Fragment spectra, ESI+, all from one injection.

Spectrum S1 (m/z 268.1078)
mz:100.039 int:2
mz:169.076 int:72 (C11H9N2+ (C4H5NO2 lost))
mz:197.071 int:23 (C12H9N2O+ (C3H5NO lost))
mz:240.113 int:46 (C14H14N3O+ (CO lost))
mz:268.108 int:100 (C15H14N3O2+ precursor)
Interpretation: Composition C15H14N3O2+; not identified further. RT 4.0 min.

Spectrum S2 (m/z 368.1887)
mz:67.055 int:13 (C5H7+)
mz:79.055 int:11 (C6H7+)
mz:86.006 int:14 (C3H4NS+)
mz:91.054 int:13 (C7H7+)
mz:95.085 int:10 (C7H11+)
mz:116.071 int:29 (C5H10NO2+)
mz:132.011 int:72 (C4H6NO2S+)
mz:133.101 int:9 (C10H13+)
mz:187.148 int:11 (C14H19+)
mz:192.032 int:11 (C6H10NO4S+)
mz:262.163 int:15 (C16H24NS+)
mz:308.168 int:65 (C17H26NO2S+ (C2H4O2 lost))
mz:322.184 int:53 (C18H28NO2S+ (CH2O2 lost))
mz:368.190 int:100 (C19H30NO4S+ precursor)
Interpretation: C19H30NO4S+; most likely C19H29NO4S as [M+H]+. No structure assigned. RT 4.0 min.

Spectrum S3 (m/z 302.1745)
mz:69.070 int:2 (C5H9+)
mz:84.081 int:3 (C5H10N+)
mz:86.097 int:14 (C5H12N+)
mz:112.076 int:21 (C6H10NO+)
mz:123.044 int:29 (C7H7O2+)
mz:138.091 int:3 (C8H12NO+)
mz:149.059 int:3 (C9H9O2+)
mz:164.107 int:2 (C10H14NO+)
mz:171.081 int:3 (C12H11O+)
mz:179.131 int:11 (C11H17NO+•)
mz:180.139 int:4 (C11H18NO+)
mz:189.092 int:2 (C12H13O2+)
mz:217.085 int:3 (C13H13O3+ (C5H11N lost))
mz:302.175 int:100 (C18H24NO3+ precursor)
Interpretation: C18H24NO3+; most likely C18H23NO3 as [M+H]+. No structure assigned. RT 4.0 min.
Ranked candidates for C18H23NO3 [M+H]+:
- O=C(C=CC=CCCc1ccc(O)c(O)c1)N1CCCCC1 (in silico) 19%
- something else 81%

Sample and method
Species: Homo sapiens
Instrument: Q Exactive
Study design: Pilot metabolomics of people with rheumatoid arthritis on a diet intervention. Feces, blood plasma and blood serum were sampled before (day -14), at start (day 0) and after (day +14) the diet.
Time: 14 days after diet start
Material: feces
Clinical group: rheumatoid arthritis
Treatment: Rox diet
Study: Pilot Data - Human Rheumatoid arthritis
